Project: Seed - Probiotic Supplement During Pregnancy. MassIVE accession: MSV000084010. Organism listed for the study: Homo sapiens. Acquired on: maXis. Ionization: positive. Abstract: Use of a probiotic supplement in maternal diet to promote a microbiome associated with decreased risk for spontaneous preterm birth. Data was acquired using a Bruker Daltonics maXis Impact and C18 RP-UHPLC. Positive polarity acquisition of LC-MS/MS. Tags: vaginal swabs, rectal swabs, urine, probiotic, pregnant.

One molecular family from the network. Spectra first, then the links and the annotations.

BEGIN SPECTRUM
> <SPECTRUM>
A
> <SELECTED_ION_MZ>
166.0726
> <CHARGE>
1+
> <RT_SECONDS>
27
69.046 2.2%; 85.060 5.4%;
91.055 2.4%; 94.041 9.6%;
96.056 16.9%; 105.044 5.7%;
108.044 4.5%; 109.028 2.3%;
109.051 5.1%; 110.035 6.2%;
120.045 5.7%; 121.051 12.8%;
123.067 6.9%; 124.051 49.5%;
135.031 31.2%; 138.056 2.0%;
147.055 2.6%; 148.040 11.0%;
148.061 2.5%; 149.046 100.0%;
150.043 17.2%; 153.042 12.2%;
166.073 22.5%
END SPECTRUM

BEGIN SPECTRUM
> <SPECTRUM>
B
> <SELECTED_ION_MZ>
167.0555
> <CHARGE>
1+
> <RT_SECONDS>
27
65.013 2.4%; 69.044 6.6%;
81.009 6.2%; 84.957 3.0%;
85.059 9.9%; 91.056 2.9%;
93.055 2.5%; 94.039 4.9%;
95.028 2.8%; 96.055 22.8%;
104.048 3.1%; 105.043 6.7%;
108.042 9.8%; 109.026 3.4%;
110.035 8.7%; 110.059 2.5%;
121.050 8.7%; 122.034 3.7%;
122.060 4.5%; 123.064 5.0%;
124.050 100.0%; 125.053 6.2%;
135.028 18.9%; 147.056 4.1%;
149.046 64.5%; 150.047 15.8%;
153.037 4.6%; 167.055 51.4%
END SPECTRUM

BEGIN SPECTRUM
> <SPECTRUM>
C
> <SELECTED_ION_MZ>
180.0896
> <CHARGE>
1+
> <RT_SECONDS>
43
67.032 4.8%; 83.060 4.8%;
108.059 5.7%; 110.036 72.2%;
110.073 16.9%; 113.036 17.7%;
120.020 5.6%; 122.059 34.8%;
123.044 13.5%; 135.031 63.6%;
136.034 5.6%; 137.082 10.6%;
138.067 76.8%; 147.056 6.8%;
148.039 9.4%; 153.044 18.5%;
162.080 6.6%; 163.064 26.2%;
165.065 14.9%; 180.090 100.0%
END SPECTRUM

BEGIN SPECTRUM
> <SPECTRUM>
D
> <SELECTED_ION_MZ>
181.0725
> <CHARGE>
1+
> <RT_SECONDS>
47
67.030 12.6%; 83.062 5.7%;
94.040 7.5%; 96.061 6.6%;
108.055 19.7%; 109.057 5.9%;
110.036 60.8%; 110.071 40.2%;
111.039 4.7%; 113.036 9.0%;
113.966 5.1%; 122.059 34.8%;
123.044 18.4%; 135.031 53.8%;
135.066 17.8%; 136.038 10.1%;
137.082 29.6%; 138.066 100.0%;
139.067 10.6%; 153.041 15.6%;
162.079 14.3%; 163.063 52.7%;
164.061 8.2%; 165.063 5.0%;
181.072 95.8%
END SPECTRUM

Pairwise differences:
B vs A: delta m/z 0.983, +O -HN
D vs B: delta m/z 14.017, +CH2
C vs A: delta m/z 14.017, +CH2

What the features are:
B: The precursor loses H2O (water) to 149.046. Level 3: C6H6N4O2 | [M+H]+ | 3-Methylxanthine or isomer | Cn1c(=O)[nH]c(=O)c2[nH]cnc21 Alternative with the same formula: 7-methylxanthine (Cn1cnc2nc(O)nc(O)c21). Class: Organoheterocyclic compounds > Imidazopyrimidines.
A: The ion is C6H8N5O+. Likely class: Imidazopyrimidines.
D: Level 3: C7H8N4O2 | [M+H]+ | Theobromine or isomer | Cn1cnc2c1c(=O)[nH]c(=O)n2C
C: C7H10N5O+; most likely C7H9N5O as [M+H]+. No structure assigned. Likely class: Imidazopyrimidines.
